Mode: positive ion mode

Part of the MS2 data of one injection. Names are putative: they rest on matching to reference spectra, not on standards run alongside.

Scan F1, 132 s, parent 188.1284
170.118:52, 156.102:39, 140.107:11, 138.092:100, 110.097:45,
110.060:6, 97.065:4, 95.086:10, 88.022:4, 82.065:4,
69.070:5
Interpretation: Ion C9H18NO3+, likely [M+H]+ of C9H17NO3; structure open. Confidence 0.99.
Annotated peaks: 69.070 C5H9+ (C4H9NO3 lost); 82.065 C5H8N+ (C4H10O3 lost); 95.086 C7H11+ (C2H7NO3 lost); 97.065 C6H9O+ (C3H9NO2 lost); 110.060 C6H8NO+ (C3H10O2 lost); 110.097 C7H12N+ (C2H6O3 lost); 138.092 C8H12NO+ (CH6O2 lost); 140.107 C8H14NO+ (CH4O2 lost); 156.102 C8H14NO2+ (CH4O lost); 170.118 C9H16NO2+ (H2O lost)

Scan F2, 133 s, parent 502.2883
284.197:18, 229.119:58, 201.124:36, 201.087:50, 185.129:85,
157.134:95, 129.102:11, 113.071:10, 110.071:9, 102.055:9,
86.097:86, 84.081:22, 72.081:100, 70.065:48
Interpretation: Ion C22H40N5O8+, likely [M+H]+ of C22H39N5O8; structure open. Likely class: Carboxylic acids and derivatives. Confidence 0.99.
Annotated peaks: 70.065 C4H8N+; 72.081 C4H10N+; 84.081 C5H10N+; 86.097 C5H12N+; 102.055 C4H8NO2+; 110.071 C5H8N3+; 113.071 C5H9N2O+; 129.102 C6H13N2O+; 157.134 C8H17N2O+; 185.129 C9H17N2O2+; 201.087 C8H13N2O4+; 201.124 C9H17N2O3+; 229.119 C10H17N2O4+; 284.197 C14H26N3O3+

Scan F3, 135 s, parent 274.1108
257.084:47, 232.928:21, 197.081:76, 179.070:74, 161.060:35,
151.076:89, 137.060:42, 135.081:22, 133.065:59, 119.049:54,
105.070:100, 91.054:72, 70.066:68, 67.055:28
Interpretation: Best ion formula, uncertain: C12H20NO4S+. Confidence 0.80.
Annotated peaks: 67.055 C5H7+; 91.054 C7H7+ (C5H13NO4S lost); 105.070 C8H9+ (C4H11NO4S lost); 119.049 C8H7O+ (C4H13NO3S lost); 133.065 C9H9O+ (C3H11NO3S lost); 135.081 C9H11O+ (C3H9NO3S lost); 137.060 C8H9O2+ (C4H11NO2S lost); 151.076 C9H11O2+ (C3H9NO2S lost); 161.060 C10H9O2+ (C2H11NO2S lost); 179.070 C10H11O3+ (C2H9NOS lost); 197.081 C10H13O4+ (C2H7NS lost); 257.084 C12H17O4S+ (NH3 lost)

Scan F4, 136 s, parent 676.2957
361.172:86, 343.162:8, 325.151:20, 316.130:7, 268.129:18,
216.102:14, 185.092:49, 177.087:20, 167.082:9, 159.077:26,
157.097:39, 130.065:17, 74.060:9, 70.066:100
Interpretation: The ion is C30H42N7O11+. Likely class: Polypeptides. Confidence 0.92.
Annotated peaks: 70.066 C4H8N+; 74.060 C3H8NO+; 130.065 C9H8N+; 157.097 C7H13N2O2+; 159.077 C6H11N2O3+; 167.082 C8H11N2O2+; 177.087 C6H13N2O4+; 185.092 C8H13N2O3+; 216.102 C13H14NO2+; 268.129 C12H18N3O4+

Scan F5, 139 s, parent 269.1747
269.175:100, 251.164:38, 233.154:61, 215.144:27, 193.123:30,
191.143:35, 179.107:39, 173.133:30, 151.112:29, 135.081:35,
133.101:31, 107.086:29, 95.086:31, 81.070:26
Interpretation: Ion C15H25O4+, likely [M+H]+ of C15H24O4; structure open. Confidence 0.89.
Annotated peaks: 81.070 C6H9+ (C9H16O4 lost); 95.086 C7H11+ (C8H14O4 lost); 107.086 C8H11+ (C7H14O4 lost); 133.101 C10H13+ (C5H12O4 lost); 135.081 C9H11O+ (C6H14O3 lost); 151.112 C10H15O+ (C5H10O3 lost); 173.133 C13H17+ (C2H8O4 lost); 179.107 C11H15O2+ (C4H10O2 lost); 191.143 C13H19O+ (C2H6O3 lost); 193.123 C12H17O2+ (C3H8O2 lost); 215.144 C15H19O+ (3 H2O lost); 233.154 C15H21O2+ (2 H2O lost); 251.164 C15H23O3+ (H2O lost); 269.175 C15H25O4+ (precursor)
Ranked candidates for C15H24O4 [M+H]+: 10% Deoxydihydro-artemisinin, CC1CCC2C(C)C(O)OC3OC4(C)CCC1C32O4; 3% CC1CCC2C(C)COC3OC4(C)CCC1C32OO4; 87% something else

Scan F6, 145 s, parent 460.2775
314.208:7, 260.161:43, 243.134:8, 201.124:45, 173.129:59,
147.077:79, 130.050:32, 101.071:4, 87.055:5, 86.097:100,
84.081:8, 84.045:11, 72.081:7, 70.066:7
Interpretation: Ion C20H38N5O7+, likely [M+H]+ of C20H37N5O7; structure open. Confidence 0.98.
Annotated peaks: 70.066 C4H8N+; 72.081 C4H10N+; 84.045 C4H6NO+; 84.081 C5H10N+; 86.097 C5H12N+; 87.055 C3H7N2O+; 101.071 C4H9N2O+; 130.050 C5H8NO3+; 147.077 C5H11N2O3+; 173.129 C8H17N2O2+; 201.124 C9H17N2O3+; 243.134 C11H19N2O4+; 260.161 C11H22N3O4+; 314.208 C15H28N3O4+ (C5H10N2O3 lost)

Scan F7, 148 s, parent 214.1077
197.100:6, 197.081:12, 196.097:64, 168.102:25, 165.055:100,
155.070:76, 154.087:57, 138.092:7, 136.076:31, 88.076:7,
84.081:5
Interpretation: Ion C10H16NO4+, likely [M+H]+ of C10H15NO4; structure open. Confidence 0.72.
Annotated peaks: 84.081 C5H10N+ (C5H6O4 lost); 88.076 C4H10NO+ (C6H6O3 lost); 136.076 C8H10NO+ (C2H6O3 lost); 138.092 C8H12NO+ (C2H4O3 lost); 154.087 C8H12NO2+ (C2H4O2 lost); 155.070 C8H11O3+ (C2H5NO lost); 165.055 C9H9O3+ (CH7NO lost); 168.102 C9H14NO2+ (CH2O2 lost); 196.097 C10H14NO3+ (H2O lost); 197.081 C10H13O4+ (NH3 lost)

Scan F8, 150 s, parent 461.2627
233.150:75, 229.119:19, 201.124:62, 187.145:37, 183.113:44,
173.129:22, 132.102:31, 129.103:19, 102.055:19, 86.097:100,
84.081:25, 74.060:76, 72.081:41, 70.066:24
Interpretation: Ion C20H37N4O8+, likely [M+H]+ of C20H36N4O8; structure open. Confidence 0.99.
Annotated peaks: 70.066 C4H8N+; 72.081 C4H10N+; 74.060 C3H8NO+; 84.081 C5H10N+; 86.097 C5H12N+; 102.055 C4H8NO2+; 129.103 C6H13N2O+; 132.102 C6H14NO2+; 173.129 C8H17N2O2+; 183.113 C9H15N2O2+; 187.145 C9H19N2O2+; 201.124 C9H17N2O3+; 229.119 C10H17N2O4+; 233.150 C10H21N2O4+
Ranked candidates for C20H36N4O8 [M+H]+: 8% CC(C)CC(NC(=O)C(NC(=O)C(NC(=O)C(N)CCC(=O)O)C(C)C)C(C)O)C(=O)O (in silico); 3% CCC(C)C(NC(=O)C(NC(=O)C(NC(=O)C(N)CCC(=O)O)C(C)C)C(C)O)C(=O)O (in silico); 89% something else

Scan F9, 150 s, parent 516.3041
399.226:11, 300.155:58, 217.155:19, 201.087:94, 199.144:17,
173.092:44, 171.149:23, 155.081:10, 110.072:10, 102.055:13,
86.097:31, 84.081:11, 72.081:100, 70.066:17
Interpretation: Ion C23H42N5O8+, likely [M+H]+ of C23H41N5O8; structure open. Likely class: Carboxylic acids and derivatives. Confidence 0.99.
Annotated peaks: 70.066 C4H8N+; 72.081 C4H10N+; 84.081 C5H10N+; 86.097 C5H12N+; 102.055 C4H8NO2+; 110.072 C5H8N3+; 155.081 C7H11N2O2+; 171.149 C9H19N2O+; 173.092 C7H13N2O3+; 199.144 C10H19N2O2+; 201.087 C8H13N2O4+; 217.155 C10H21N2O3+; 300.155 C13H22N3O5+

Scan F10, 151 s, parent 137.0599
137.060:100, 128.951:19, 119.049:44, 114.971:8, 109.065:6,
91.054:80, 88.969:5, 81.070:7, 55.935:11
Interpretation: Formula C8H8O2, ion [M+H]+. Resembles Phenylacetic acid (O=C(O)Cc1ccccc1) but not peak for peak; possibly an isomer. Ambiguous: Anisaldehyde (COc1ccc(C=O)cc1) fits too. (Benzenoids / Benzene and substituted derivatives).
Annotated peaks: 81.070 C6H9+ (C2O2 lost); 91.054 C7H7+ (CH2O2 lost); 109.065 C7H9O+ (CO lost); 119.049 C8H7O+ (H2O lost); 137.060 C8H9O2+ (precursor)

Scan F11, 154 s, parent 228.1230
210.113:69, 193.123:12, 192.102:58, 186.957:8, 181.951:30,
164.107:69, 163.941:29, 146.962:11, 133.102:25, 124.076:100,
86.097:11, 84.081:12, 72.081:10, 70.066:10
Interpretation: The ion is C11H18NO4+. Confidence 0.99.
Annotated peaks: 70.066 C4H8N+ (C7H10O4 lost); 72.081 C4H10N+ (C7H8O4 lost); 84.081 C5H10N+ (C6H8O4 lost); 86.097 C5H12N+ (C6H6O4 lost); 124.076 C7H10NO+ (C4H8O3 lost); 133.102 C10H13+ (CH5NO4 lost); 164.107 C10H14NO+ (CH2O2 + H2O lost); 192.102 C11H14NO2+ (2 H2O lost); 210.113 C11H16NO3+ (H2O lost)

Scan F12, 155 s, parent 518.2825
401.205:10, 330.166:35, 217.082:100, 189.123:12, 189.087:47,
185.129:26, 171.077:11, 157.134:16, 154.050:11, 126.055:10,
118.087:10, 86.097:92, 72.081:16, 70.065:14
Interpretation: Ion C22H40N5O9+, likely [M+H]+ of C22H39N5O9; structure open. Likely class: Carboxylic acids and derivatives. Confidence 0.98.
Annotated peaks: 70.065 C4H8N+; 72.081 C4H10N+; 86.097 C5H12N+; 118.087 C5H12NO2+; 126.055 C6H8NO2+; 154.050 C7H8NO3+; 157.134 C8H17N2O+; 171.077 C7H11N2O3+; 185.129 C9H17N2O2+; 189.087 C7H13N2O4+; 189.123 C8H17N2O3+; 217.082 C8H13N2O5+; 330.166 C14H24N3O6+ (C8H16N2O3 lost)

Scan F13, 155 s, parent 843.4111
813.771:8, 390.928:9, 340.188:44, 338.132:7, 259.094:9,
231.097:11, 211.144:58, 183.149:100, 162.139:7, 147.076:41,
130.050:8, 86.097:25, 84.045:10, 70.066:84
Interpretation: Ion C36H59N8O15+, likely [M+H]+ of C36H58N8O15; structure open. Confidence 0.95.
Annotated peaks: 70.066 C4H8N+; 84.045 C4H6NO+; 86.097 C5H12N+; 130.050 C5H8NO3+; 147.076 C5H11N2O3+; 183.149 C10H19N2O+; 211.144 C11H19N2O2+; 231.097 C9H15N2O5+; 338.132 C10H20N5O8+

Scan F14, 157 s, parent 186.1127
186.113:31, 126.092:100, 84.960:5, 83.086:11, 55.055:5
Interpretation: The ion is C9H16NO3+. Confidence 0.99.
Annotated peaks: 55.055 C4H7+ (C5H9NO3 lost); 83.086 C6H11+ (C3H5NO3 lost); 126.092 C7H12NO+ (C2H4O2 lost); 186.113 C9H16NO3+ (precursor)

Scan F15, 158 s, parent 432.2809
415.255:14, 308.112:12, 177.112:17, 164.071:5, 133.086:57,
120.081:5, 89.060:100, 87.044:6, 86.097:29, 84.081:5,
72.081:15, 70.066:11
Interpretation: The ion is C18H42NO10+. Likely class: Organooxygen compounds. Confidence 1.00.
Annotated peaks: 87.044 C4H7O2+; 89.060 C4H9O2+; 133.086 C6H13O3+; 164.071 C9H10NO2+; 177.112 C8H17O4+; 415.255 C18H39O10+ (NH3 lost)

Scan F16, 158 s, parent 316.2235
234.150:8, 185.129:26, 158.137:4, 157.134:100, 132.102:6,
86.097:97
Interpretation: Ion C15H30N3O4+, likely [M+H]+ of C15H29N3O4; structure open. Confidence 1.00.
Annotated peaks: 86.097 C5H12N+; 132.102 C6H14NO2+ (C9H16N2O2 lost); 157.134 C8H17N2O+ (C7H13NO3 lost); 185.129 C9H17N2O2+ (C6H13NO2 lost); 234.150 C14H20NO2+ (CH10N2O2 lost)
Ranked candidates for C15H29N3O4 [M+H]+: 8% Ala-Ile-Ile, CCC(C)C(NC(=O)C(NC(=O)C(C)N)C(C)CC)C(=O)O; 6% Ala-Ile-Leu, CCC(C)C(NC(=O)C(C)N)C(=O)NC(CC(C)C)C(=O)O; 5% Ala-Leu-Ile, CCC(C)C(NC(=O)C(CC(C)C)NC(=O)C(C)N)C(=O)O; 3% Ala-Leu-Leu, CC(C)CC(NC(=O)C(CC(C)C)NC(=O)C(C)N)C(=O)O; 78% something else

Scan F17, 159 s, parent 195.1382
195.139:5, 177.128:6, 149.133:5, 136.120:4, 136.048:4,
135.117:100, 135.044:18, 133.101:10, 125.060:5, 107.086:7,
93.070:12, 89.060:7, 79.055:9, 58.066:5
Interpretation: The ion is C12H19O2+. Confidence 1.00.
Annotated peaks: 79.055 C6H7+ (C6H12O2 lost); 93.070 C7H9+ (C5H10O2 lost); 107.086 C8H11+ (C4H8O2 lost); 125.060 C7H9O2+ (C5H10 lost); 133.101 C10H13+ (C2H6O2 lost); 135.117 C10H15+ (C2H4O2 lost); 149.133 C11H17+ (CH2O2 lost); 177.128 C12H17O+ (H2O lost); 195.139 C12H19O2+ (precursor)

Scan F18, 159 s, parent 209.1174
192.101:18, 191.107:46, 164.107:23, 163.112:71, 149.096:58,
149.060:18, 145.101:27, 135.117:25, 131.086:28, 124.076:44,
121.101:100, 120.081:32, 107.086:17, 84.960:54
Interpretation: Level 3: C12H16O3 | [M+H]+ | 2-Methyl-3-methoxy-4-phenylbutyric acid or isomer | COC(Cc1ccccc1)C(C)C(=O)O.
Annotated peaks: 107.086 C8H11+ (C4H6O3 lost); 121.101 C9H13+ (C3H4O3 lost); 131.086 C10H11+ (C2H6O3 lost); 135.117 C10H15+ (C2H2O3 lost); 145.101 C11H13+ (CH2O2 + H2O lost); 149.060 C9H9O2+ (C3H8O lost); 149.096 C10H13O+ (C2H4O2 lost); 163.112 C11H15O+ (CH2O2 lost); 191.107 C12H15O2+ (H2O lost)

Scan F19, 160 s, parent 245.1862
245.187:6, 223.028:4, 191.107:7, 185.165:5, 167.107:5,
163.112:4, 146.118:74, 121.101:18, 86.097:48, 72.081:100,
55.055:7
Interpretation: Ion C12H25N2O3+, likely [M+H]+ of C12H24N2O3; structure open. Likely class: Carboxylic acids and derivatives. Confidence 1.00.
Annotated peaks: 55.055 C4H7+ (C8H18N2O3 lost); 72.081 C4H10N+ (C8H15NO3 lost); 86.097 C5H12N+ (C7H13NO3 lost); 121.101 C9H13+ (C3H12N2O3 lost); 146.118 C7H16NO2+ (C5H9NO lost); 163.112 C11H15O+ (CH10N2O2 lost); 167.107 C10H15O2+ (C2H10N2O lost); 185.165 C10H21N2O+ (C2H4O2 lost); 245.187 C12H25N2O3+ (precursor)
Ranked candidates for C12H24N2O3 [M+H]+: 11% COC(=O)C(CC(C)C)NC(=O)C(N)C(C)C; 89% something else

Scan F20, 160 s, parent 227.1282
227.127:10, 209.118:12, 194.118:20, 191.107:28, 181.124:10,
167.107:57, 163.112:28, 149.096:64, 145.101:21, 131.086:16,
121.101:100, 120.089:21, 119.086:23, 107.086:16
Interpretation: Ion C12H19O4+, likely [M+H]+ of C12H18O4; structure open. Confidence 0.90.
Annotated peaks: 107.086 C8H11+ (C4H8O4 lost); 119.086 C9H11+ (C3H8O4 lost); 121.101 C9H13+ (C3H6O4 lost); 131.086 C10H11+ (C2H8O4 lost); 145.101 C11H13+ (CH6O4 lost); 149.096 C10H13O+ (C2H6O3 lost); 163.112 C11H15O+ (CH2O2 + H2O lost); 167.107 C10H15O2+ (C2H4O2 lost); 191.107 C12H15O2+ (2 H2O lost); 209.118 C12H17O3+ (H2O lost); 227.127 C12H19O4+ (precursor)

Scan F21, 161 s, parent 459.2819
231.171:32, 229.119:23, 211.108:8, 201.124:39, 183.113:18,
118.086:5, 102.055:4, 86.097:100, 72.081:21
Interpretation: Ion C21H39N4O7+, likely [M+H]+ of C21H38N4O7; structure open. Likely class: Polypeptides. Confidence 1.00.
Annotated peaks: 72.081 C4H10N+; 86.097 C5H12N+; 102.055 C4H8NO2+; 118.086 C5H12NO2+; 183.113 C9H15N2O2+; 201.124 C9H17N2O3+; 211.108 C10H15N2O3+; 229.119 C10H17N2O4+; 231.171 C11H23N2O3+
Ranked candidates for C21H38N4O7 [M+H]+: 16% CC(C)CC(NC(=O)C(NC(=O)C(N)CCC(=O)O)C(C)C)C(=O)NC(C(=O)O)C(C)C (in silico); 84% something else

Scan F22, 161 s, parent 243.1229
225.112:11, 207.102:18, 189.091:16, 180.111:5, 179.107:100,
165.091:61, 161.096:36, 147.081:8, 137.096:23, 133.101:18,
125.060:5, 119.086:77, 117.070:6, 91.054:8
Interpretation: Ion C12H19O5+, likely [M+H]+ of C12H18O5; structure open. Confidence 0.89.
Annotated peaks: 91.054 C7H7+ (C5H12O5 lost); 117.070 C9H9+ (C3H10O5 lost); 119.086 C9H11+ (C3H8O5 lost); 125.060 C7H9O2+ (C5H10O3 lost); 133.101 C10H13+ (C2H6O5 lost); 137.096 C9H13O+ (C3H6O4 lost); 147.081 C10H11O+ (C2H8O4 lost); 161.096 C11H13O+ (CH6O4 lost); 165.091 C10H13O2+ (C2H6O3 lost); 179.107 C11H15O2+ (CH2O2 + H2O lost); 189.091 C12H13O2+ (3 H2O lost); 207.102 C12H15O3+ (2 H2O lost); 225.112 C12H17O4+ (H2O lost)

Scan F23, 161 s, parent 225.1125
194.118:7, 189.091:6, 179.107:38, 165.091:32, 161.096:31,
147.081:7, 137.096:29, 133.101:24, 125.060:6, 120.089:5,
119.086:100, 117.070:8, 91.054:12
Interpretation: Ion C12H17O4+, likely [M+H]+ of C12H16O4; structure open. Confidence 0.72.
Annotated peaks: 91.054 C7H7+ (C5H10O4 lost); 117.070 C9H9+ (C3H8O4 lost); 119.086 C9H11+ (C3H6O4 lost); 125.060 C7H9O2+ (C5H8O2 lost); 133.101 C10H13+ (C2H4O4 lost); 137.096 C9H13O+ (C3H4O3 lost); 147.081 C10H11O+ (C2H6O3 lost); 161.096 C11H13O+ (CH2O2 + H2O lost); 165.091 C10H13O2+ (C2H4O2 lost); 179.107 C11H15O2+ (CH2O2 lost); 189.091 C12H13O2+ (2 H2O lost)

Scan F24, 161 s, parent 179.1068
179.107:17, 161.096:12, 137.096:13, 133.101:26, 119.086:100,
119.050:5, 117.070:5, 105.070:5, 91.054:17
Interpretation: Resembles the [M+H-H2O]+ spectrum of 3-hydroxy-4,6-nonadienoic acid (CCC=CC=CC(O)CC(=O)O, m/z 153.0910); the precursor differs by +C2H2. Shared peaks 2, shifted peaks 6. That gives C11H15O2+. Most simply C2H2 more (two carbons and a double bond), position undetermined. Treat the relationship as a lead only. May be an in-source fragment of F22.
Annotated peaks: 91.054 C7H7+ (C4H8O2 lost); 105.070 C8H9+ (C3H6O2 lost); 117.070 C9H9+ (C2H6O2 lost); 119.086 C9H11+ (C2H4O2 lost); 133.101 C10H13+ (CH2O2 lost); 137.096 C9H13O+ (C2H2O lost); 161.096 C11H13O+ (H2O lost); 179.107 C11H15O2+ (precursor)

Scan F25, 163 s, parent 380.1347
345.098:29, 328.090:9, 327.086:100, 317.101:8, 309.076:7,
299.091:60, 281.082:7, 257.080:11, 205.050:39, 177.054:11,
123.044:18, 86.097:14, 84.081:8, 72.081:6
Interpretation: Ion C18H22NO8+, likely [M+NH4]+ of C18H18O8; structure open. Confidence 0.97.
Annotated peaks: 123.044 C7H7O2+; 177.054 C10H9O3+; 205.050 C11H9O4+ (C7H13NO4 lost); 257.080 C15H13O4+ (C3H9NO4 lost); 281.082 C17H13O4+ (CH9NO4 lost); 299.091 C17H15O5+ (CH7NO3 lost); 309.076 C18H13O5+ (H9NO3 lost); 317.101 C17H17O6+ (CH5NO2 lost); 327.086 C18H15O6+ (2 H2O + NH3 lost); 345.098 C18H17O7+ (H2O + NH3 lost)
Ranked candidates for C18H18O8 [M+NH4]+: 24% 2,3-bis[(3,4-dihydroxyphenyl)methyl]butanedioic acid, O=C(O)C(Cc1ccc(O)c(O)c1)C(Cc1ccc(O)c(O)c1)C(=O)O; 4% 2,2-bis[(3,4-dihydroxyphenyl)methyl]butanedioic acid, O=C(O)CC(Cc1ccc(O)c(O)c1)(Cc1ccc(O)c(O)c1)C(=O)O; 72% something else

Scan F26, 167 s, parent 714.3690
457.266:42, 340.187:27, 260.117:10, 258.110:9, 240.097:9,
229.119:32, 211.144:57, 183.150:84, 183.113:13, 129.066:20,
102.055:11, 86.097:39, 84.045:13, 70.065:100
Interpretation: Ion C31H52N7O12+, likely [M+H]+ of C31H51N7O12; structure open. Likely class: Carboxylic acids and derivatives. Confidence 0.97.
Annotated peaks: 70.065 C4H8N+; 84.045 C4H6NO+; 86.097 C5H12N+; 102.055 C4H8NO2+; 129.066 C5H9N2O2+; 183.113 C9H15N2O2+; 183.150 C10H19N2O+; 211.144 C11H19N2O2+; 240.097 C10H14N3O4+; 258.110 C11H12N7O+

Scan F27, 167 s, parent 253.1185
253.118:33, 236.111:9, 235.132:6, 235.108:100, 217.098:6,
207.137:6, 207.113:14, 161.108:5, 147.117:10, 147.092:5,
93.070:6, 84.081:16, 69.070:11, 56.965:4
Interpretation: Ion C12H17N2O4+, likely [M+H]+ of C12H16N2O4; structure open. Confidence 0.91.
Annotated peaks: 69.070 C5H9+ (C7H8N2O4 lost); 84.081 C5H10N+ (C7H7NO4 lost); 93.070 C7H9+ (C5H8N2O4 lost); 147.092 C9H11N2+ (C3H6O4 lost); 147.117 C11H15+ (CH2N2O4 lost); 161.108 C10H13N2+ (C2H4O4 lost); 207.113 C11H15N2O2+ (CH2O2 lost); 217.098 C12H13N2O2+ (2 H2O lost); 235.108 C12H15N2O3+ (H2O lost); 253.118 C12H17N2O4+ (precursor)
Ranked candidates for C12H16N2O4 [M+H]+: 32% 3-ethyl-2,5-pyrazinedipropanoic acid, CCc1nc(CCC(=O)O)cnc1CCC(=O)O; 13% Cc1nc(CCC(=O)O)c(C)nc1CCC(=O)O; 5% OCC1Cc2nc3c(nc2CO1)C(CO)OCC3; 50% something else

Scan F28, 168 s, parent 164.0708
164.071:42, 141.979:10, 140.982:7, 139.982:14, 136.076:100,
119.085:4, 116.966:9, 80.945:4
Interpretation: The ion is C9H10NO2+. Another ion of the same compound would help confirm this. Confidence 0.97.
Annotated peaks: 136.076 C8H10NO+ (CO lost); 164.071 C9H10NO2+ (precursor)

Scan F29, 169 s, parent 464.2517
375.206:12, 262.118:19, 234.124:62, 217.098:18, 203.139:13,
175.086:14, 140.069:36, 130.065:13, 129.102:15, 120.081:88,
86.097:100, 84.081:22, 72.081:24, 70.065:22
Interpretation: Ion C22H34N5O6+, likely [M+H]+ of C22H33N5O6; structure open. Likely class: Polypeptides. Confidence 0.96.
Annotated peaks: 70.065 C4H8N+; 72.081 C4H10N+; 84.081 C5H10N+; 86.097 C5H12N+; 120.081 C8H10N+; 129.102 C6H13N2O+; 130.065 C9H8N+; 140.069 C5H8N4O+•; 175.086 C10H11N2O+; 203.139 C9H19N2O3+; 217.098 C12H13N2O2+; 234.124 C12H16N3O2+; 262.118 C13H16N3O3+
Ranked candidates for C22H33N5O6 [M+H]+: 12% CC(C)CC(NC(=O)C(Cc1ccccc1)NC(=O)C(N)CC(N)=O)C(=O)NC(C)C(=O)O (in silico); 6% CCC(C)C(NC(=O)C(Cc1ccccc1)NC(=O)C(N)CC(N)=O)C(=O)NC(C)C(=O)O (in silico); 82% something else

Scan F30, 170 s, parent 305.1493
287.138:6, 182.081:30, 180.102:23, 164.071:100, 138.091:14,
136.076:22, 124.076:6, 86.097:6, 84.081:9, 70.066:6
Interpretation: The ion is C16H21N2O4+. Confidence 0.99.
Annotated peaks: 70.066 C4H8N+; 84.081 C5H10N+; 86.097 C5H12N+; 124.076 C7H10NO+ (C9H11NO3 lost); 136.076 C8H10NO+ (C8H11NO3 lost); 138.091 C8H12NO+ (C8H9NO3 lost); 164.071 C9H10NO2+ (C7H11NO2 lost); 180.102 C10H14NO2+ (C6H7NO2 lost); 182.081 C9H12NO3+ (C7H9NO lost); 287.138 C16H19N2O3+ (H2O lost)

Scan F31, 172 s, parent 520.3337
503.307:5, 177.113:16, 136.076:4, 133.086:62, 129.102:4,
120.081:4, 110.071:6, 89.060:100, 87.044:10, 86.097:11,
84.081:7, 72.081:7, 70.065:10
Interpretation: The ion is C22H50NO12+. Likely class: Organooxygen compounds. Confidence 0.98.
Annotated peaks: 87.044 C4H7O2+; 89.060 C4H9O2+; 133.086 C6H13O3+; 177.113 C8H17O4+; 503.307 C22H47O12+ (NH3 lost)

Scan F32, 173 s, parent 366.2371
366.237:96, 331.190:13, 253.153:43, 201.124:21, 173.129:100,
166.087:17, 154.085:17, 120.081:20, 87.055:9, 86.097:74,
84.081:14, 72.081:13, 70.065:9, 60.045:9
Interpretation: Ion C17H33N3NaO4+, likely [M+Na]+ of C17H33N3O4; structure open. Confidence 0.94.
Annotated peaks: 60.045 C2H6NO+; 70.065 C4H8N+; 72.081 C4H10N+; 84.081 C5H10N+; 86.097 C5H12N+; 87.055 C3H7N2O+; 120.081 C8H10N+; 154.085 C6H13NNaO2+; 166.087 C9H12NO2+; 173.129 C8H17N2O2+ (C9H16NNaO2 lost); 201.124 C9H17N2O3+ (C8H16NNaO lost); 253.153 C11H22N2NaO3+ (C6H11NO lost); 366.237 C17H33N3NaO4+ (precursor)

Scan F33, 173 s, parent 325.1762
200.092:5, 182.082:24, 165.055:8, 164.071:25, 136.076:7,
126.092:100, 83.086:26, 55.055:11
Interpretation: Best ion formula, uncertain: C16H25N2O5+. Confidence 0.58.
Annotated peaks: 55.055 C4H7+; 83.086 C6H11+; 126.092 C7H12NO+ (C9H13NO4 lost); 136.076 C8H10NO+ (C8H15NO4 lost); 164.071 C9H10NO2+ (C7H15NO3 lost); 165.055 C9H9O3+ (C7H16N2O2 lost); 182.082 C9H12NO3+ (C7H13NO2 lost); 200.092 C9H14NO4+ (C7H11NO lost)
